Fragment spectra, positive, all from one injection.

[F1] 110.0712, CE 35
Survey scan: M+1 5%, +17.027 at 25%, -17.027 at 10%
above 50% of base peak:
56.0492 [C3H6N+ (loss of C2H2N2)]; 83.0601 [C4H7N2+ (loss of HCN)]; 110.0709 [C5H8N3+ precursor]
15-50%:
68.9943; 93.0444 [C5H5N2+ (loss of NH3)]
below 15%:
41.0384; 69.0444; 81.0444 [C4H5N2+ (loss of CH3N)]; 82.0522
Best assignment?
Composition C5H8N3+; not identified further. May be an in-source fragment. (p = 1.00). Elutes at 9.3 min.

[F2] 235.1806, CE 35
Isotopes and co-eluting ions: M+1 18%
above 50% of base peak:
86.0961 [C5H12N+ (loss of C9H11NO)]
below 15%:
58.0649
What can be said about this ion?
Likely formula C14H22N2O ([M+H]+, ion C14H23N2O+). (p = 0.99). Elutes at 9.3 min.

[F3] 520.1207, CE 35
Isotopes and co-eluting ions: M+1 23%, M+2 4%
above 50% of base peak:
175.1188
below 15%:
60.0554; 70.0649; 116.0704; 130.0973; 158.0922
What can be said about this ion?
Unknown. Elutes at 9.3 min.

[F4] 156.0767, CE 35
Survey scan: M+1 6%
above 50% of base peak:
110.0709 [C5H8N3+ histidine immonium]
15-50%:
83.0600 [C4H7N2+ from *Cc1cnc[nH]1]; 93.0444 [C5H5N2+ (loss of CH5NO2)]
below 15%:
56.0492 [C3H6N+ (loss of C3H4N2O2)]; 68.0492 [C4H6N+ (loss of C2H4N2O2)]; 81.0444 [C4H5N2+ from *Cc1cnc[nH]1]; 82.0522; 95.0600 [C5H7N2+ (loss of CH3NO2)]; 156.0763 [C6H10N3O2+ precursor]
Identity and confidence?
Putatively histidine (C6H9N3O2, [M+H]+): NC(Cc1cnc[nH]1)C(=O)O A positional isomer or stereoisomer could give the same spectrum. Belongs to Organic acids and derivatives > Carboxylic acids and derivatives. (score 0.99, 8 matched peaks). Elutes at 9.3 min.

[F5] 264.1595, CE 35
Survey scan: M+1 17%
above 50% of base peak:
88.0754 [C4H10NO+ (loss of C11H12O2)]; 149.0958 [C10H13O+ (loss of C5H9NO2)]
15-50%:
121.0644 [C8H9O+ (loss of C7H13NO2)]; 128.1066 [C7H14NO+ (loss of C8H8O2)]
below 15%:
70.0648 [C4H8N+ (loss of C11H14O3)]; 91.0538; 109.0644 [C7H9O+ (loss of C8H13NO2)]; 177.0907; 264.1591 [C15H22NO3+ precursor]
Which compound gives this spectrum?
Composition C15H22NO3+; not identified further. Class: Organooxygen compounds. (p = 1.00). Elutes at 9.3 min.

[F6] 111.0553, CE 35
above 50% of base peak:
82.0522; 83.0600 [C4H7N2+ (loss of CO)]
15-50%:
81.0444 [C4H5N2+ (loss of CH2O)]; 111.0549 [C5H7N2O+ precursor]
below 15%:
42.0336; 54.0336; 55.0414; 56.0492 [C3H6N+ (loss of C2HNO)]; 84.0635; 94.0479; 94.0649
Best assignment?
Composition C5H7N2O+; not identified further. Class: Azoles. (p = 1.00). Elutes at 9.3 min.

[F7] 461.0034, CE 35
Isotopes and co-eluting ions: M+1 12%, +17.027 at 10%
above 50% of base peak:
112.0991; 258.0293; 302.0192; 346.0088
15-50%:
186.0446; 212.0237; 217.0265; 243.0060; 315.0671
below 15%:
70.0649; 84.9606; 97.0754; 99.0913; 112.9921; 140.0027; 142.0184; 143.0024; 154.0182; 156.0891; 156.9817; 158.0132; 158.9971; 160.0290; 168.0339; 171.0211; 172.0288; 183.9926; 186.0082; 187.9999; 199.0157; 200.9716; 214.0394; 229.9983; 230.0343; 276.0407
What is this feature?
Unknown. Elutes at 9.3 min.

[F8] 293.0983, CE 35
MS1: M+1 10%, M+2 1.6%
above 50% of base peak:
132.0653 [C5H10NO3+ (loss of C5H7NO5)]; 133.0687; 160.0603 [C6H10NO4+ (loss of C4H7NO4)]; 161.0637
15-50%:
74.0598 [C3H8NO+]; 86.0598 [C4H8NO+]; 87.0631; 88.0391 [C3H6NO2+]; 114.0547 [C5H8NO2+ (loss of C5H9NO6)]; 115.0581
below 15%:
56.0493 [C3H6N+]; 57.0527; 60.0442 [C2H6NO+]; 75.0631; 89.0424; 102.0547 [C4H8NO2+ (loss of C6H9NO6)]; 103.0581; 149.0959
What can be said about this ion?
EDTA, O=C(O)CN(CCN(CC(=O)O)CC(=O)O)CC(=O)O or a close isomer (C10H16N2O8, [M+H]+). Class: Carboxylic acids and derivatives. (p = 0.91). Elutes at 9.3 min.
Possible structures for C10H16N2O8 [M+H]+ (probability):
- EDTA, O=C(O)CN(CCN(CC(=O)O)CC(=O)O)CC(=O)O (0.45)
- not listed (0.55)

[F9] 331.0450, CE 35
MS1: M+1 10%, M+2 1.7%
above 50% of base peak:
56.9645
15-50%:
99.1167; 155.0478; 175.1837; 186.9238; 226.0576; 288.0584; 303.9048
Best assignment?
Unassigned. Elutes at 9.3 min.

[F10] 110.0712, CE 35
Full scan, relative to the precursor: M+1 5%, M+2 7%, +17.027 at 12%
above 50% of base peak:
56.0492 [C3H6N+ (loss of C2H2N2)]; 83.0600 [C4H7N2+ (loss of HCN)]; 93.0444 [C5H5N2+ (loss of NH3)]; 110.0709 [C5H8N3+ precursor]
15-50%:
82.0522
below 15%:
41.0384; 54.0336; 66.0335 [C4H4N+ (loss of CH4N2)]; 68.9944; 69.0444; 81.0444 [C4H5N2+ (loss of CH3N)]
Annotation?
Composition C5H8N3+; not identified further. May be an in-source fragment. (p = 1.00). Elutes at 9.3 min.

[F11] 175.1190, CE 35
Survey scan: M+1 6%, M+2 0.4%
above 50% of base peak:
70.0649 [C4H8N+ (loss of C2H7N3O2)]
15-50%:
60.0554
below 15%:
71.0488 [C4H7O+ (loss of C2H8N4O)]; 72.0805 [C4H10N+ (loss of C2H5N3O2)]; 116.0702 [C5H10NO2+ from *CCCC(N)C(=O)O]; 130.0970 [C5H12N3O+ (loss of CH3NO)]; 175.1185 [C6H15N4O2+ precursor]
Best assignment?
Arginine, C6H14N4O2, [M+H]+, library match (level 2). SMILES C(N)(CCCNC(=N)N)C(=O)O. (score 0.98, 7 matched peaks). Elutes at 9.3 min.

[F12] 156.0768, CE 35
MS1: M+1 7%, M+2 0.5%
above 50% of base peak:
110.0711 [C5H8N3+ histidine immonium]
15-50%:
83.0602 [C4H7N2+ from *Cc1cnc[nH]1]; 93.0445 [C5H5N2+ (loss of CH5NO2)]
below 15%:
56.0493 [C3H6N+ (loss of C3H4N2O2)]; 68.0492 [C4H6N+ (loss of C2H4N2O2)]; 81.0445 [C4H5N2+ from *Cc1cnc[nH]1]; 82.0523; 95.0601 [C5H7N2+ (loss of CH3NO2)]; 156.0766 [C6H10N3O2+ precursor]
What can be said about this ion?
[M+H]+ of histidine (C6H9N3O2); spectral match. OC(=O)C(N)Cc1cnc[nH]1. (Carboxylic acids and derivatives). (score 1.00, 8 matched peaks). Elutes at 9.4 min.

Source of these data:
Organism: Homo sapiens
Instrument: Thermo Orbitrap Fusion Lumos Tribrid
Material: bone marrow serum
Time: day 28 after CAR T infusion
Clinical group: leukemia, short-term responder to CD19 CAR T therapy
Method: HILIC positive
Treatment: CD19 CAR T cell therapy
Sample metadata: sample source: Bone marrow serum
Title: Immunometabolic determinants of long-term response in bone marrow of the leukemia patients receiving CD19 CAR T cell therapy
